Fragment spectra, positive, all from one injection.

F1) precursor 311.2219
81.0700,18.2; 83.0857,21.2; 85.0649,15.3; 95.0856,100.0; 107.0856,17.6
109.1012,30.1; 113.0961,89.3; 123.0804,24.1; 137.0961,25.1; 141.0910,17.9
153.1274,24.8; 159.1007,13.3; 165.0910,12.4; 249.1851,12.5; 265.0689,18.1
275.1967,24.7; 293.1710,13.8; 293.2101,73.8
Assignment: Composition C18H31O4+; not identified further. (p = 0.99). RT 436 s.
Assigned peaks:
  81.0700: C6H9+
  83.0857: C6H11+
  85.0649: C5H9O+
  95.0856: C7H11+
  107.0856: C8H11+
  109.1012: C8H13+
  113.0961: C7H13O+
  137.0961: C9H13O+
  141.0910: C8H13O2+
  153.1274: C10H17O+
  159.1007: C8H15O3+
  165.0910: C10H13O2+
  249.1851: C16H25O2+ (C2H6O2 lost)
  293.2101: C18H29O3+ (H2O lost)

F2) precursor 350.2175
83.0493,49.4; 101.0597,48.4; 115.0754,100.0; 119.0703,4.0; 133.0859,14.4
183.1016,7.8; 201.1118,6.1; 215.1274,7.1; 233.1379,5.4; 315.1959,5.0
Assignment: Likely formula C16H28O7 ([M+NH4]+, ion C16H32NO7+). (p = 0.97). RT 529 s.
Assigned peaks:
  83.0493: C5H7O+
  101.0597: C5H9O2+
  115.0754: C6H11O2+
  119.0703: C5H11O3+
  183.1016: C10H15O3+
  201.1118: C10H17O4+
  215.1274: C11H19O4+
  233.1379: C11H21O5+

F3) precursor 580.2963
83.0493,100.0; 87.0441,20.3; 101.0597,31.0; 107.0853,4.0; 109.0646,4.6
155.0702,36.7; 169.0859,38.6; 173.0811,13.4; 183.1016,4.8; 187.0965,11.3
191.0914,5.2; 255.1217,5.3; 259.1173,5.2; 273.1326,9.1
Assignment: Likely formula C26H42O13 ([M+NH4]+, ion C26H46NO13+). Likely class: Carboxylic acids and derivatives. (p = 0.98). RT 550 s.
Assigned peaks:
  83.0493: C5H7O+
  87.0441: C4H7O2+
  101.0597: C5H9O2+
  107.0853: C8H11+
  109.0646: C7H9O+
  155.0702: C8H11O3+
  169.0859: C9H13O3+
  173.0811: C8H13O4+
  183.1016: C10H15O3+
  187.0965: C9H15O4+
  191.0914: C8H15O5+
  255.1217: C13H19O5+
  259.1173: C12H19O6+
  273.1326: C13H21O6+

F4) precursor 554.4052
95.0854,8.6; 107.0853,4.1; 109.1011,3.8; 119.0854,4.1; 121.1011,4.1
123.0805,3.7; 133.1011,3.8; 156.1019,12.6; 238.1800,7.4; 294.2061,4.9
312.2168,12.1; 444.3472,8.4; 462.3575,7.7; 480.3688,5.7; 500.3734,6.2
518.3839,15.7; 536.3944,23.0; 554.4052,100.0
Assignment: Likely formula C31H55NO7 ([M+H]+, ion C31H56NO7+). (p = 0.87). RT 506 s.
Assigned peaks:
  95.0854: C7H11+
  107.0853: C8H11+
  109.1011: C8H13+
  119.0854: C9H11+
  156.1019: C8H14NO2+
  238.1800: C14H24NO2+
  294.2061: C17H28NO3+
  312.2168: C17H30NO4+
  444.3472: C28H46NO3+
  462.3575: C28H48NO4+ (C3H8O3 lost)
  480.3688: C28H50NO5+ (C3H6O2 lost)
  500.3734: C31H50NO4+ (3 H2O lost)
  518.3839: C31H52NO5+ (2 H2O lost)
  536.3944: C31H54NO6+ (H2O lost)
  554.4052: C31H56NO7+ (precursor)

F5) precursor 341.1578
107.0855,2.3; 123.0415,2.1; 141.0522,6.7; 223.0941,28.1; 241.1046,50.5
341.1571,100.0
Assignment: Likely formula C15H26O7 ([M+Na]+, ion C15H26NaO7+). (p = 0.93). RT 442 s.
Assigned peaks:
  107.0855: C8H11+
  123.0415: C5H8NaO2+
  141.0522: C5H10NaO3+
  223.0941: C10H16NaO4+
  241.1046: C10H18NaO5+
  341.1571: C15H26NaO7+ (precursor)

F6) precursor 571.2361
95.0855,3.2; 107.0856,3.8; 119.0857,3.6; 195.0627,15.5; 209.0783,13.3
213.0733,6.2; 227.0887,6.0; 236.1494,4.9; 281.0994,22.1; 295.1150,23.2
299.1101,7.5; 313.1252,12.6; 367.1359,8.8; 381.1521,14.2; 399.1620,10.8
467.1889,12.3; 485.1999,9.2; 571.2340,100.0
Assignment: Likely formula C25H40O13 ([M+Na]+, ion C25H40NaO13+). Likely class: Carboxylic acids and derivatives. (p = 0.98). RT 520 s.
Assigned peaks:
  95.0855: C7H11+
  107.0856: C8H11+
  119.0857: C9H11+
  195.0627: C8H12NaO4+
  209.0783: C9H14NaO4+
  213.0733: C8H14NaO5+
  227.0887: C9H16NaO5+
  281.0994: C12H18NaO6+
  295.1150: C13H20NaO6+
  299.1101: C12H20NaO7+
  313.1252: C13H22NaO7+
  367.1359: C16H24NaO8+
  381.1521: C17H26NaO8+
  399.1620: C17H28NaO9+
  467.1889: C21H32NaO10+
  571.2340: C25H40NaO13+ (precursor)
Possible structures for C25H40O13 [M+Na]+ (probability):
  COC(=O)CC(C)OC(=O)CC(C)OC(=O)CC(C)OC(=O)CC(C)OC(=O)CC(C)OC(=O)CC(C)O (in silico): 8%
  CCC(O)C(=O)OC(CC)C(=O)OC(CC)C(=O)OC(CC)C(=O)OC(CC)C(=O)OC(CC)C(=O)OC: 5%
  none of these: 87%

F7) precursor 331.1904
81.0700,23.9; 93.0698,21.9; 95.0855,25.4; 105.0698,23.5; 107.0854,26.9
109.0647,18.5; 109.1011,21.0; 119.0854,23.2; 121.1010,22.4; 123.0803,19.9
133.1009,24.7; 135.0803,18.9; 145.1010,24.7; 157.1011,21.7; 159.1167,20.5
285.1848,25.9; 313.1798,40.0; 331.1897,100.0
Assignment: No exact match. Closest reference: 7-hydroxy-1,4a-dimethyl-9-oxo-7-propan-2-yl-2,3,4,4b,5,6,10,10a-octahydrophenanthrene-1-carboxylic acid, CC(C)C1(O)C=C2C(=O)CC3C(C)(C(=O)O)CCCC3(C)C2CC1 ([M+H-H2O]+ 317.2111), shifted by +13.9793 (+O -H2). Ion formula C20H27O4+. Treat the relationship as a lead only. RT 550 s.
Assigned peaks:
  81.0700: C6H9+
  93.0698: C7H9+
  95.0855: C7H11+
  105.0698: C8H9+
  107.0854: C8H11+
  109.0647: C7H9O+
  109.1011: C8H13+
  119.0854: C9H11+
  135.0803: C9H11O+
  145.1010: C11H13+
  157.1011: C12H13+
  159.1167: C12H15+
  285.1848: C19H25O2+ (CH2O2 lost)
  313.1798: C20H25O3+ (H2O lost)
  331.1897: C20H27O4+ (precursor)

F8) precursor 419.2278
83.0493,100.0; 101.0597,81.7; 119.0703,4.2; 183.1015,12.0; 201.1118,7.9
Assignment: Ion formula probably C20H35O9+. Another ion of the same compound would help confirm this. (p = 0.85). RT 534 s.
Assigned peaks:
  83.0493: C5H7O+
  101.0597: C5H9O2+
  119.0703: C5H11O3+
  183.1015: C10H15O3+
  201.1118: C10H17O4+

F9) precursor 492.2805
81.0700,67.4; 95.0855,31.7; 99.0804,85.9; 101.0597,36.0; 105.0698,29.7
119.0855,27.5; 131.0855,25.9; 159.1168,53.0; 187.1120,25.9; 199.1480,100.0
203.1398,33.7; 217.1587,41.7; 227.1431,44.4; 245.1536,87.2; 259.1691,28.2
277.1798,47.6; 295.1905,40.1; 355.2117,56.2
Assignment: Likely formula C23H38O10 ([M+NH4]+, ion C23H42NO10+). (p = 0.97). RT 482 s.
Assigned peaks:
  81.0700: C6H9+
  95.0855: C7H11+
  99.0804: C6H11O+
  101.0597: C5H9O2+
  105.0698: C8H9+
  119.0855: C9H11+
  131.0855: C10H11+
  159.1168: C12H15+
  187.1120: C13H15O+
  199.1480: C15H19+
  217.1587: C15H21O+
  227.1431: C16H19O+
  245.1536: C16H21O2+
  259.1691: C17H23O2+
  295.1905: C17H27O4+
  355.2117: C19H31O6+

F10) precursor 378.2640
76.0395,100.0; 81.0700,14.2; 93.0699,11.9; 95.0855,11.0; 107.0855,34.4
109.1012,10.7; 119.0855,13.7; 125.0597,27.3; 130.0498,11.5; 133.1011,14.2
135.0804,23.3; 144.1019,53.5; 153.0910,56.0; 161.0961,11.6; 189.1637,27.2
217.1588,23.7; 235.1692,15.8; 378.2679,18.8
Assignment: Composition C22H36NO4+; not identified further. (p = 0.99). RT 482 s.
Assigned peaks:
  76.0395: C2H6NO2+
  81.0700: C6H9+
  93.0699: C7H9+
  95.0855: C7H11+
  107.0855: C8H11+
  109.1012: C8H13+
  119.0855: C9H11+
  125.0597: C7H9O2+
  130.0498: C5H8NO3+
  135.0804: C9H11O+
  144.1019: C7H14NO2+
  153.0910: C9H13O2+
  161.0961: C11H13O+
  189.1637: C14H21+
  217.1588: C15H21O+
  235.1692: C15H23O2+
  378.2679: C22H36NO4+ (precursor)

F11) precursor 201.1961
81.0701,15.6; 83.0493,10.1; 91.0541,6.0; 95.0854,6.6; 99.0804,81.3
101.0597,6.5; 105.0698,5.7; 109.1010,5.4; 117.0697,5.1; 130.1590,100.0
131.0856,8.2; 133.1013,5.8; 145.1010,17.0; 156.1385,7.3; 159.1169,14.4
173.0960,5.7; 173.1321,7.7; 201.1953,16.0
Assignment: Likely formula C11H24N2O ([M+H]+, ion C11H25N2O+). (p = 0.93). RT 534 s.
Assigned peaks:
  81.0701: C6H9+
  83.0493: C5H7O+
  91.0541: C7H7+
  95.0854: C7H11+
  99.0804: C6H11O+
  105.0698: C8H9+ (C3H16N2O lost)
  109.1010: C8H13+ (C3H12N2O lost)
  130.1590: C8H20N+ (C3H5NO lost)
  156.1385: C9H18NO+ (C2H7N lost)
  201.1953: C11H25N2O+ (precursor)

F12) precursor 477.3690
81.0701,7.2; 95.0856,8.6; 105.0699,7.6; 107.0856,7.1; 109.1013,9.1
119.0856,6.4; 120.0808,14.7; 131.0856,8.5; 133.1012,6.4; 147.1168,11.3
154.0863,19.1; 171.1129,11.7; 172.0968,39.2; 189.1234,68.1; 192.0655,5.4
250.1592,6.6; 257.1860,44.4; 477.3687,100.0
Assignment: Likely formula C28H48N2O4 ([M+H]+, ion C28H49N2O4+). (p = 0.84). RT 448 s.
Assigned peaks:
  81.0701: C6H9+
  95.0856: C7H11+
  105.0699: C8H9+
  107.0856: C8H11+
  109.1013: C8H13+
  119.0856: C9H11+
  120.0808: C8H10N+
  131.0856: C10H11+
  147.1168: C11H15+
  154.0863: C8H12NO2+
  171.1129: C8H15N2O2+
  172.0968: C8H14NO3+
  189.1234: C8H17N2O3+
  192.0655: C10H10NO3+
  250.1592: C18H20N+
  257.1860: C13H25N2O3+
  477.3687: C28H49N2O4+ (precursor)

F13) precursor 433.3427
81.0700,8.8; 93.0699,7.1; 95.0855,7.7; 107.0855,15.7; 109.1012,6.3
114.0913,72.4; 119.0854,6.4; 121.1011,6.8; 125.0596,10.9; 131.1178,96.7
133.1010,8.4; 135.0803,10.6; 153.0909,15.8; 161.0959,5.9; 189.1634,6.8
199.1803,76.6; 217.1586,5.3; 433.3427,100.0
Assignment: Composition C26H45N2O3+; not identified further. Another ion of the same compound would help confirm this. (p = 0.94). RT 483 s.
Assigned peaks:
  81.0700: C6H9+
  93.0699: C7H9+
  95.0855: C7H11+
  107.0855: C8H11+
  109.1012: C8H13+
  114.0913: C6H12NO+
  119.0854: C9H11+
  125.0596: C7H9O2+
  131.1178: C6H15N2O+
  135.0803: C9H11O+
  153.0909: C9H13O2+
  161.0959: C11H13O+
  189.1634: C14H21+
  199.1803: C11H23N2O+
  217.1586: C15H21O+
  433.3427: C26H45N2O3+ (precursor)

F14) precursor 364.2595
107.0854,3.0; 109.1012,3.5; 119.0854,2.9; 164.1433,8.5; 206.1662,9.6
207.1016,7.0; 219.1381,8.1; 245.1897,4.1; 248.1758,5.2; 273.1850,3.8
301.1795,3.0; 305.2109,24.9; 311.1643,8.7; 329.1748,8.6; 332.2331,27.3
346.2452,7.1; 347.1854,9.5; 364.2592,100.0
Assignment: Likely formula C20H33N3O3 ([M+H]+, ion C20H34N3O3+). (p = 0.77). RT 537 s.
Assigned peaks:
  107.0854: C8H11+
  109.1012: C8H13+
  119.0854: C9H11+
  164.1433: C11H18N+
  206.1662: C14H22O+•
  207.1016: C12H15O3+
  219.1381: C14H19O2+
  245.1897: C17H25O+
  248.1758: C14H22N3O+
  273.1850: C18H25O2+ (C2H9N3O lost)
  305.2109: C19H29O3+ (CH5N3 lost)
  332.2331: C19H30N3O2+ (CH4O lost)
  364.2592: C20H34N3O3+ (precursor)

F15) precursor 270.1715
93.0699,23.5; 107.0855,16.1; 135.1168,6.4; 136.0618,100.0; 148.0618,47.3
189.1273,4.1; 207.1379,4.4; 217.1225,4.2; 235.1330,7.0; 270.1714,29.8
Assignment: Likely formula C15H19N5 ([M+H]+, ion C15H20N5+). (p = 0.94). RT 432 s.
Assigned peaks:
  93.0699: C7H9+
  107.0855: C8H11+
  135.1168: C10H15+
  136.0618: C5H6N5+
  148.0618: C6H6N5+
  270.1714: C15H20N5+ (precursor)

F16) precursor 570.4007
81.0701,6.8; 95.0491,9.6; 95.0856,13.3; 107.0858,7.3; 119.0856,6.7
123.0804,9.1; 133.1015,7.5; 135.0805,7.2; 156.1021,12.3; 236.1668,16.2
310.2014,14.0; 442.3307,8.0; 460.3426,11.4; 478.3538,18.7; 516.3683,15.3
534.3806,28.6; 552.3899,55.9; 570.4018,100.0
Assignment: Likely formula C31H55NO8 ([M+H]+, ion C31H56NO8+). (p = 0.85). RT 433 s.
Assigned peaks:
  81.0701: C6H9+
  95.0491: C6H7O+
  95.0856: C7H11+
  107.0858: C8H11+
  119.0856: C9H11+
  135.0805: C9H11O+
  156.1021: C8H14NO2+
  310.2014: C17H28NO4+
  442.3307: C28H44NO3+
  460.3426: C28H46NO4+
  478.3538: C28H48NO5+ (C3H8O3 lost)
  516.3683: C31H50NO5+ (3 H2O lost)
  534.3806: C31H52NO6+ (2 H2O lost)
  552.3899: C31H54NO7+ (H2O lost)
  570.4018: C31H56NO8+ (precursor)

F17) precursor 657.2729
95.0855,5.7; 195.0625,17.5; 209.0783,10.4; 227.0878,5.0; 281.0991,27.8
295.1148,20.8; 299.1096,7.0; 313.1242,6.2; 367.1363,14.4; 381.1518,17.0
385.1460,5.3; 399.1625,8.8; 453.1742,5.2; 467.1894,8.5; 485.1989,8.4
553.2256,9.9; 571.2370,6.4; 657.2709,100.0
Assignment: Likely formula C29H46O15 ([M+Na]+, ion C29H46NaO15+). Likely class: Carboxylic acids and derivatives. (p = 0.98). RT 558 s.
Assigned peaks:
  95.0855: C7H11+
  195.0625: C8H12NaO4+
  209.0783: C9H14NaO4+
  281.0991: C12H18NaO6+
  295.1148: C13H20NaO6+
  299.1096: C12H20NaO7+
  367.1363: C16H24NaO8+
  381.1518: C17H26NaO8+
  385.1460: C16H26NaO9+
  399.1625: C17H28NaO9+
  485.1989: C21H34NaO11+
  553.2256: C25H38NaO12+
  657.2709: C29H46NaO15+ (precursor)

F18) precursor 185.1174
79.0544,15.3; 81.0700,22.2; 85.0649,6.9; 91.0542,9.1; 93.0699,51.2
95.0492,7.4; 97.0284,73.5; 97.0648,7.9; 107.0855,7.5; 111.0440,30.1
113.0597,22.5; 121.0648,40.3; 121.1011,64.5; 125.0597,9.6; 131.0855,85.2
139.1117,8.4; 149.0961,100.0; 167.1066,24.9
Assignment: Likely formula C10H16O3 ([M+H]+, ion C10H17O3+). (p = 0.93). RT 464 s.
Assigned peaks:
  79.0544: C6H7+
  81.0700: C6H9+
  85.0649: C5H9O+
  91.0542: C7H7+ (C3H10O3 lost)
  93.0699: C7H9+ (C3H8O3 lost)
  95.0492: C6H7O+ (C4H10O2 lost)
  97.0284: C5H5O2+ (C5H12O lost)
  97.0648: C6H9O+ (C4H8O2 lost)
  107.0855: C8H11+ (C2H6O3 lost)
  111.0440: C6H7O2+ (C4H10O lost)
  113.0597: C6H9O2+ (C4H8O lost)
  121.0648: C8H9O+ (C2H8O2 lost)
  125.0597: C7H9O2+ (C3H8O lost)
  131.0855: C10H11+ (3 H2O lost)
  139.1117: C9H15O+ (CH2O2 lost)
  149.0961: C10H13O+ (2 H2O lost)
  167.1066: C10H15O2+ (H2O lost)

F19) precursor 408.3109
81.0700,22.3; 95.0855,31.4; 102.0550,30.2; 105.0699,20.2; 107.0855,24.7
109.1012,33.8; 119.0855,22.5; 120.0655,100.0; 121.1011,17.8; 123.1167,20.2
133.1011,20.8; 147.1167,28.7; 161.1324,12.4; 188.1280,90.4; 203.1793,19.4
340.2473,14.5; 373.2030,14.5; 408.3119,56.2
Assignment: Composition C24H42NO4+; not identified further. (p = 1.00). RT 467 s.
Assigned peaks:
  81.0700: C6H9+
  95.0855: C7H11+
  102.0550: C4H8NO2+
  105.0699: C8H9+
  107.0855: C8H11+
  109.1012: C8H13+
  119.0855: C9H11+
  120.0655: C4H10NO3+
  123.1167: C9H15+
  147.1167: C11H15+
  161.1324: C12H17+
  188.1280: C9H18NO3+
  203.1793: C15H23+
  340.2473: C19H34NO4+ (C5H8 lost)
  408.3119: C24H42NO4+ (precursor)

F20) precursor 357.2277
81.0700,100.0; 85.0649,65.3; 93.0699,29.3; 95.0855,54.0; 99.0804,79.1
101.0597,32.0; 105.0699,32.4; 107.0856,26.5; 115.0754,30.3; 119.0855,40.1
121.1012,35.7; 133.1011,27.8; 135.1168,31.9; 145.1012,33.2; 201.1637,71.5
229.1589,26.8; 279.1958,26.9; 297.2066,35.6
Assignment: Composition C19H33O6+; not identified further. (p = 0.94). RT 459 s.
Assigned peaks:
  81.0700: C6H9+
  85.0649: C5H9O+
  93.0699: C7H9+
  95.0855: C7H11+
  99.0804: C6H11O+
  101.0597: C5H9O2+
  105.0699: C8H9+
  107.0856: C8H11+
  115.0754: C6H11O2+
  119.0855: C9H11+
  135.1168: C10H15+
  145.1012: C11H13+
  229.1589: C16H21O+
  279.1958: C17H27O3+ (C2H6O3 lost)
  297.2066: C17H29O4+ (C2H4O2 lost)

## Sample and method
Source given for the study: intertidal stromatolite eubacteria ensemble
Acquired on: Q Exactive
Preparation in this study: Water filtered, solid-phase extracted (PPL), eluted with methanol; reverse-phase C18 LC-MS on Q Exactive, positive electrospray.
Sample: material: pool water (dissolved organic matter); site: S7; method: C18 reverse phase, positive ESI, Q Exactive; setting: stromatolite barrage pool
Study: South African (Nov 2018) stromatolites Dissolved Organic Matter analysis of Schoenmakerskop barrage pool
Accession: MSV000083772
